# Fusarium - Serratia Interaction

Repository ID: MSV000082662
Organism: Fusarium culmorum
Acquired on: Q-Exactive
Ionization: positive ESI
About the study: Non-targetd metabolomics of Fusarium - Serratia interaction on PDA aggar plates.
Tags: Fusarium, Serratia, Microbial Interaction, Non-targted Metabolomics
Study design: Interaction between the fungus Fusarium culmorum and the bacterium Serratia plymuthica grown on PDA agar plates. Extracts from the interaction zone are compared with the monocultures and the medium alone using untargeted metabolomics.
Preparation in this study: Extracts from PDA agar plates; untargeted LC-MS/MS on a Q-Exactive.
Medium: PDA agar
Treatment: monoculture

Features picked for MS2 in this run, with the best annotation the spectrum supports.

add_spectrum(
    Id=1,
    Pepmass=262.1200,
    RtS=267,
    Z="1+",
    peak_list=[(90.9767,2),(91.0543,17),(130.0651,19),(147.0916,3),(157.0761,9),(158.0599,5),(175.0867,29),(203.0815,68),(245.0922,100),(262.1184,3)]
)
Ion formula C13H16N3O3+; adduct and structure open.
Fragment ions: 262.1184 precursor; 245.0922 C13H13N2O3+ (NH3 lost); 203.0815 C11H11N2O2+ (C2H5NO lost); 175.0867 C10H11N2O+ (C3H5NO2 lost); 158.0599 C10H8NO+ (C3H8N2O2 lost); 157.0761 C10H9N2+ (C3H7NO3 lost); 130.0651 C9H8N+ (C4H8N2O3 lost); 91.0543 C7H7+ (C6H9N3O3 lost)

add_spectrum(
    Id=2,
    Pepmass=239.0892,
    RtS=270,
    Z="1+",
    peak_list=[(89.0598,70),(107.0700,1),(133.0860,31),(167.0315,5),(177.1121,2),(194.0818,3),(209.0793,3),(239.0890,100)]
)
Ion formula C10H16NaO5+; adduct and structure open. Another ion of the same compound would help confirm this.
Fragment ions: 239.0890 precursor; 167.0315 C6H8NaO4+ (C4H8O lost); 133.0860 C6H13O3+ (C4H3NaO2 lost); 89.0598 C4H9O2+ (C6H7NaO3 lost)

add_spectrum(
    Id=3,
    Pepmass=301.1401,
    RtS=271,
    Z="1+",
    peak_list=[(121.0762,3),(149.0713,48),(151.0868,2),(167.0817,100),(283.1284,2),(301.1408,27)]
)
Tentative composition C13H21N2O6+.
Fragment ions: 301.1408 precursor; 167.0817 C8H11N2O2+ (C5H10O4 lost); 149.0713 C8H9N2O+ (C5H12O5 lost)

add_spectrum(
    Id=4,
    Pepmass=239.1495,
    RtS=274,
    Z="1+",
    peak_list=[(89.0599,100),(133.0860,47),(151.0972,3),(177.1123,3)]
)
Ion formula C10H23O6+; adduct and structure open. Class: Organooxygen compounds. Possibly formed in the source.
Fragment ions: 133.0860 C6H13O3+ (C4H10O3 lost); 89.0599 C4H9O2+ (C6H14O4 lost)

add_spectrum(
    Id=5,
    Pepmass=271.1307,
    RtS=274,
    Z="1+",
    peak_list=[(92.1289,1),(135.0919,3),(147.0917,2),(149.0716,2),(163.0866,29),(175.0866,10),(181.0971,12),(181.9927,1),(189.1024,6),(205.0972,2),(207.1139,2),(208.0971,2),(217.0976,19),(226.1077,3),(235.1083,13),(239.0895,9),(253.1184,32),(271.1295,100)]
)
Ion C12H19N2O5+, likely [M+H]+ of C12H18N2O5; structure open.
Fragment ions: 271.1295 precursor; 253.1184 C12H17N2O4+ (H2O lost); 235.1083 C12H15N2O3+ (2 H2O lost); 226.1077 C11H16NO4+ (CH3NO lost); 217.0976 C12H13N2O2+ (3 H2O lost); 208.0971 C11H14NO3+ (CH5NO2 lost); 207.1139 C11H15N2O2+ (CH2O2 + H2O lost); 205.0972 C11H13N2O2+ (CH6O3 lost); 189.1024 C11H13N2O+ (CH6O4 lost); 181.0971 C9H13N2O2+ (C3H6O3 lost); 175.0866 C10H11N2O+ (C2H8O4 lost); 163.0866 C9H11N2O+ (C3H8O4 lost); 149.0716 C8H9N2O+ (C4H10O4 lost); 147.0917 C9H11N2+ (C3H8O5 lost); 135.0919 C8H11N2+ (C4H8O5 lost)
Structure candidates for C12H18N2O5 [M+H]+, most likely first: 10% OCC(O)C=Cc1cnc(CC(O)C(O)CO)cn1; 90% none of these

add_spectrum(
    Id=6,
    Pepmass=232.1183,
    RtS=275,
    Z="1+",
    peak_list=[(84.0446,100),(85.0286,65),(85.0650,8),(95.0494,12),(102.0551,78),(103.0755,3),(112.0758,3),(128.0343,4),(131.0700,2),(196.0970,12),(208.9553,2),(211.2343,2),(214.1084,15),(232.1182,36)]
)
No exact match. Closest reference: Hopantenic acid, CC(C)(CO)C(O)C(=O)NCCCC(=O)O ([M+H]+ 234.1336), shifted by -2.0157 (-H2). 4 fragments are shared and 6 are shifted. Likely C10H17NO5, observed as [M+H]+. Likely change: two fewer hydrogens (one more ring or double bond). Treat the relationship as a lead only.
Fragment ions: 232.1182 precursor; 214.1084 C10H16NO4+ (H2O lost); 196.0970 C10H14NO3+ (2 H2O lost); 131.0700 C6H11O3+ (C4H7NO2 lost); 128.0343 C5H6NO3+ (C5H12O2 lost); 112.0758 C6H10NO+ (C4H8O4 lost); 103.0755 C5H11O2+ (C5H7NO3 lost); 102.0551 C4H8NO2+ (C6H10O3 lost); 95.0494 C6H7O+ (C4H11NO4 lost); 85.0650 C5H9O+ (C5H9NO4 lost); 85.0286 C4H5O2+ (C6H13NO3 lost); 84.0446 C4H6NO+ (C6H12O4 lost)

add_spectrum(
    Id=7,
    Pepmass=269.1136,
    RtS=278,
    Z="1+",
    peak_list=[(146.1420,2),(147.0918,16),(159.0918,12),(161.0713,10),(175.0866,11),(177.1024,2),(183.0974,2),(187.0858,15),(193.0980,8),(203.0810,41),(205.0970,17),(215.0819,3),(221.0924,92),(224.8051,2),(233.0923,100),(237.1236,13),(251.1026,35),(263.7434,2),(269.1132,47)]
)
Ion C12H17N2O5+, likely [M+H]+ of C12H16N2O5; structure open.
Fragment ions: 269.1132 precursor; 251.1026 C12H15N2O4+ (H2O lost); 233.0923 C12H13N2O3+ (2 H2O lost); 221.0924 C11H13N2O3+ (CH4O2 lost); 205.0970 C11H13N2O2+ (CH2O2 + H2O lost); 203.0810 C11H11N2O2+ (CH6O3 lost); 193.0980 C10H13N2O2+ (C2H4O3 lost); 187.0858 C11H11N2O+ (CH6O4 lost); 175.0866 C10H11N2O+ (C2H6O4 lost); 161.0713 C9H9N2O+ (C3H8O4 lost); 159.0918 C10H11N2+ (C2H6O5 lost); 147.0918 C9H11N2+ (C3H6O5 lost)

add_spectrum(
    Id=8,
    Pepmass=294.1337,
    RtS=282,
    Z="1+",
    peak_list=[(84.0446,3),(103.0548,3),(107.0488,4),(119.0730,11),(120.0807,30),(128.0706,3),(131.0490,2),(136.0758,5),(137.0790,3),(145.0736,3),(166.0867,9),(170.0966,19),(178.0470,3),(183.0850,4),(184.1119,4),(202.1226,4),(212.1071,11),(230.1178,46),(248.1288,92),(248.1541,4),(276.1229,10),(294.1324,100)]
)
Ion C15H20NO5+, likely [M+H]+ of C15H19NO5; structure open. Class: Carboxylic acids and derivatives.
Fragment ions: 294.1324 precursor; 276.1229 C15H18NO4+ (H2O lost); 248.1288 C14H18NO3+ (CH2O2 lost); 230.1178 C14H16NO2+ (CH2O2 + H2O lost); 212.1071 C14H14NO+ (CH6O4 lost); 202.1226 C13H16NO+ (C2H4O4 lost); 170.0966 C12H12N+ (C3H8O5 lost); 166.0867 C9H12NO2+ (C6H8O3 lost); 136.0758 C8H10NO+ (C7H10O4 lost); 120.0807 C8H10N+ (C7H10O5 lost); 119.0730 C8H9N+•

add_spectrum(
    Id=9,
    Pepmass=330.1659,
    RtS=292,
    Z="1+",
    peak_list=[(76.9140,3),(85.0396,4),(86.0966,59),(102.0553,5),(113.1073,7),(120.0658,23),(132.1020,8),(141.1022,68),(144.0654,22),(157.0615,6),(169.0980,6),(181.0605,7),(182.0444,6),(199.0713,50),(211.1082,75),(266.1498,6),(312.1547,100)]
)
Ion C14H24N3O6+, likely [M+H]+ of C14H23N3O6; structure open.
Fragment ions: 312.1547 C14H22N3O5+ (H2O lost); 266.1498 C13H20N3O3+ (CH2O2 + H2O lost); 211.1082 C10H15N2O3+ (C4H9NO3 lost); 199.0713 C8H11N2O4+ (C6H13NO2 lost); 182.0444 C8H8NO4+ (C6H16N2O2 lost); 181.0605 C8H9N2O3+ (C6H15NO3 lost); 169.0980 C8H13N2O2+ (C6H11NO4 lost); 157.0615 C6H9N2O3+ (C8H15NO3 lost); 144.0654 C6H10NO3+ (C8H14N2O3 lost); 141.1022 C7H13N2O+ (C7H11NO5 lost); 132.1020 C6H14NO2+ (C8H10N2O4 lost); 120.0658 C4H10NO3+; 113.1073 C6H13N2+; 102.0553 C4H8NO2+; 86.0966 C5H12N+; 85.0396 C3H5N2O+
Structure candidates for C14H23N3O6 [M+H]+, most likely first: 13% CC(C)CC1NC(=O)C(CC(=O)NC(C(=O)O)C(C)O)NC1=O (in silico); 87% none of these

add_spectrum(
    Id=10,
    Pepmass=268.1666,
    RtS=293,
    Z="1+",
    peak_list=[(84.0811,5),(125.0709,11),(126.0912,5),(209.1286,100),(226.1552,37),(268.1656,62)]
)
Ion C13H22N3O3+, likely [M+H]+ of C13H21N3O3; structure open. Class: Carboxylic acids and derivatives.
Fragment ions: 268.1656 precursor; 226.1552 C11H20N3O2+ (C2H2O lost); 209.1286 C11H17N2O2+ (C2H5NO lost); 126.0912 C7H12NO+ (C6H10N2O2 lost); 125.0709 C6H9N2O+ (C7H13NO2 lost); 84.0811 C5H10N+ (C8H12N2O3 lost)
Structure candidates for C13H21N3O3 [M+H]+, most likely first: 21% CC(=O)NCCCCC1NC(=O)C2CCCN2C1=O (in silico); 79% none of these

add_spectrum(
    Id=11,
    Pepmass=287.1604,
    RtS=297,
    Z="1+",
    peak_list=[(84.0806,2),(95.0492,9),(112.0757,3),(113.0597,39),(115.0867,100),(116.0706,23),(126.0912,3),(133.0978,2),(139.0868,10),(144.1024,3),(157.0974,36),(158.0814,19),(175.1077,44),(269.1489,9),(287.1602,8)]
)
Ion C13H23N2O5+, likely [M+H]+ of C13H22N2O5; structure open.
Fragment ions: 287.1602 precursor; 269.1489 C13H21N2O4+ (H2O lost); 175.1077 C7H15N2O3+ (C6H8O2 lost); 158.0814 C7H12NO3+ (C6H11NO2 lost); 157.0974 C7H13N2O2+ (C6H10O3 lost); 139.0868 C7H11N2O+ (C6H12O4 lost); 116.0706 C5H10NO2+ (C8H13NO3 lost); 115.0867 C5H11N2O+ (C8H12O4 lost); 113.0597 C6H9O2+ (C7H14N2O3 lost); 95.0492 C6H7O+ (C7H16N2O4 lost)
Structure candidates for C13H22N2O5 [M+H]+, most likely first: 16% CC(=O)NC(CCCNC(=O)C=C(C)CCO)C(=O)O (in silico); 3% CC(=O)CCCC(=O)NCCCC(NC(C)=O)C(=O)O (in silico); 81% none of these

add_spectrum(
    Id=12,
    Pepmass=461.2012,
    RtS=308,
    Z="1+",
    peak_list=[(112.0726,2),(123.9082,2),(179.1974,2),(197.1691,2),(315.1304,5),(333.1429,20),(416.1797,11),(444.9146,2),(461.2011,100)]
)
Ion formula C20H30N4NaO7+; adduct and structure open.
Fragment ions: 461.2011 precursor; 416.1797 C19H27N3NaO6+ (CH3NO lost); 333.1429 C15H22N2NaO5+ (C5H8N2O2 lost); 112.0726 C4H11NNaO+

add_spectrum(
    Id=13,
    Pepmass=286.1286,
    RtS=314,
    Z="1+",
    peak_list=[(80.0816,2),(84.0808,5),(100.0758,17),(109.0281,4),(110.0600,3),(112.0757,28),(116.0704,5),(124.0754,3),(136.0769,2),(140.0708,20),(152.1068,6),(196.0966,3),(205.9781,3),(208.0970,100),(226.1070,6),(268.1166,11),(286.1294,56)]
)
Ion formula C13H20NO6+; adduct and structure open.
Fragment ions: 286.1294 precursor; 226.1070 C11H16NO4+ (C2H4O2 lost); 208.0970 C11H14NO3+ (C2H6O3 lost); 152.1068 C9H14NO+ (C4H6O5 lost); 140.0708 C7H10NO2+ (C6H10O4 lost); 116.0704 C5H10NO2+ (C8H10O4 lost); 112.0757 C6H10NO+ (C7H10O5 lost); 109.0281 C6H5O2+ (C7H15NO4 lost); 100.0758 C5H10NO+ (C8H10O5 lost); 84.0808 C5H10N+

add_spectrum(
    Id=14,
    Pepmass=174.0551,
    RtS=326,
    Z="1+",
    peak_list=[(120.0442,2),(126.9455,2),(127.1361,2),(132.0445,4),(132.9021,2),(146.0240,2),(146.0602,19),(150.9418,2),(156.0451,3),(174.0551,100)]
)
Ion formula C10H8NO2+; adduct and structure open.
Fragment ions: 174.0551 precursor; 156.0451 C10H6NO+ (H2O lost); 146.0602 C9H8NO+ (CO lost); 132.0445 C8H6NO+ (C2H2O lost); 120.0442 C7H6NO+ (C3H2O lost)

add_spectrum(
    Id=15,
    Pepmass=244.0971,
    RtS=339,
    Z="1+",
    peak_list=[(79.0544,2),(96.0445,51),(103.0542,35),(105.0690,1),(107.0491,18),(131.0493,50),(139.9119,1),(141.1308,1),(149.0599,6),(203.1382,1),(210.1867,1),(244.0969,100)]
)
Ion formula C14H14NO3+; adduct and structure open.
Fragment ions: 244.0969 precursor; 149.0599 C9H9O2+ (C5H5NO lost); 131.0493 C9H7O+ (C5H7NO2 lost); 107.0491 C7H7O+ (C7H7NO2 lost); 103.0542 C8H7+ (C6H7NO3 lost); 96.0445 C5H6NO+ (C9H8O2 lost); 79.0544 C6H7+ (C8H7NO3 lost)
Structure candidates for C14H14NO3 [M]+, most likely first: 30% 2-(3-hydroxypyridin-1-ium-1-yl)-3-phenylpropanoate, O=C(O)C(Cc1ccccc1)[n+]1cccc(O)c1; 70% none of these

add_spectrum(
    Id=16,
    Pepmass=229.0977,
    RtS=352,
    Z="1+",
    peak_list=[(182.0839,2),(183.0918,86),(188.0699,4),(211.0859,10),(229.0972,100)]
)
Ion C13H13N2O2+, likely [M+H]+ of C13H12N2O2; structure open.
Fragment ions: 229.0972 precursor; 211.0859 C13H11N2O+ (H2O lost); 188.0699 C11H10NO2+ (C2H3N lost); 183.0918 C12H11N2+ (CH2O2 lost)
Structure candidates for C13H12N2O2 [M+H]+, most likely first: 20% 1,4,5,10-tetrahydrophenazine-1-carboxylic acid, O=C(O)C1C=CCC2=C1Nc1ccccc1N2; 4% 2-(4,9-dihydro-3H-pyrido[3,4-b]indol-1-yl)acetic acid, O=C(O)CC1=NCCc2c1[nH]c1ccccc21; 3% CC1=NC(C(=O)O)Cc2c1[nH]c1ccccc21; 73% none of these

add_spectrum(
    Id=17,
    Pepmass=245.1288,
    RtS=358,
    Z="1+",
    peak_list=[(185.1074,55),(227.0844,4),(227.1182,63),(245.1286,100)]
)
Ion C14H17N2O2+, likely [M+H]+ of C14H16N2O2; structure open.
Fragment ions: 245.1286 precursor; 227.1182 C14H15N2O+ (H2O lost); 185.1074 C12H13N2+ (C2H4O2 lost)
Structure candidates for C14H16N2O2 [M+H]+, most likely first: 5% 3-[2-(2-phenylethyl)-1H-imidazol-5-yl]propanoic acid, O=C(O)CCc1cnc(CCc2ccccc2)[nH]1; 5% 3-(4-benzyl-5-methyl-1H-imidazol-2-yl)propanoic acid, Cc1[nH]c(CCC(=O)O)nc1Cc1ccccc1; 90% none of these

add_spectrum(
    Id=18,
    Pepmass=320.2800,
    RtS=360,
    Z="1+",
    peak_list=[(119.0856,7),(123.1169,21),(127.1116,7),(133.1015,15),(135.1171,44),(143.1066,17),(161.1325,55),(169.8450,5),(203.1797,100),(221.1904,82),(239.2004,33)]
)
Tentative composition C17H38NO4+.
Fragment ions: 239.2004 C15H27O2+ (C2H11NO2 lost); 221.1904 C15H25O+ (C2H13NO3 lost); 203.1797 C15H23+ (C2H15NO4 lost); 161.1325 C12H17+ (C5H21NO4 lost); 143.1066 C8H15O2+ (C9H23NO2 lost); 135.1171 C10H15+ (C7H23NO4 lost); 133.1015 C10H13+ (C7H25NO4 lost); 127.1116 C8H15O+ (C9H23NO3 lost); 123.1169 C9H15+ (C8H23NO4 lost); 119.0856 C9H11+

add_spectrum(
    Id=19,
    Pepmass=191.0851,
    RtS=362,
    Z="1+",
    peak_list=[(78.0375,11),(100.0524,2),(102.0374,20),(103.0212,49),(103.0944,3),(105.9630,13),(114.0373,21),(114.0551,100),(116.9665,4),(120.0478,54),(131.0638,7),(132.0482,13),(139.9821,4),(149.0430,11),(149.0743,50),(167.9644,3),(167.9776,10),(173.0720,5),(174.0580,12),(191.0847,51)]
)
Ion formula C7H15N2O2S+; adduct and structure open.
Fragment ions: 191.0847 precursor; 174.0580 C7H12NO2S+ (NH3 lost); 149.0743 C5H13N2OS+ (C2H2O lost); 132.0482 C5H10NOS+ (C2H5NO lost); 131.0638 C5H11N2S+ (C2H4O2 lost); 120.0478 C4H10NOS+ (C3H5NO lost); 114.0551 C5H8NO2+ (C2H7NS lost); 114.0373 C5H8NS+ (C2H7NO2 lost); 103.0212 C4H7OS+ (C3H8N2O lost); 102.0374 C4H8NS+ (C3H7NO2 lost); 78.0375 C2H8NS+ (C5H7NO2 lost)

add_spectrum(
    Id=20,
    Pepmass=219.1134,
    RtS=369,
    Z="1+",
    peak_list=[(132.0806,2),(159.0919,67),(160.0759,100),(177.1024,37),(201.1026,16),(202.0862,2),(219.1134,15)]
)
Ion C12H15N2O2+, likely [M+H]+ of C12H14N2O2; structure open.
Fragment ions: 219.1134 precursor; 201.1026 C12H13N2O+ (H2O lost); 177.1024 C10H13N2O+ (C2H2O lost); 160.0759 C10H10NO+ (C2H5NO lost); 159.0919 C10H11N2+ (C2H4O2 lost)
Structure candidates for C12H14N2O2 [M+H]+, most likely first: 11% N-Acetylserotonin, CC(=O)NCCc1c[nH]c2ccc(O)cc12; 3% 3a-acetoxyl-1,2,3,3a,8,8a-hexahydropyrrolo-[2,3-b]indol, CC(=O)OC12CCNC1Nc1ccccc12; 86% none of these
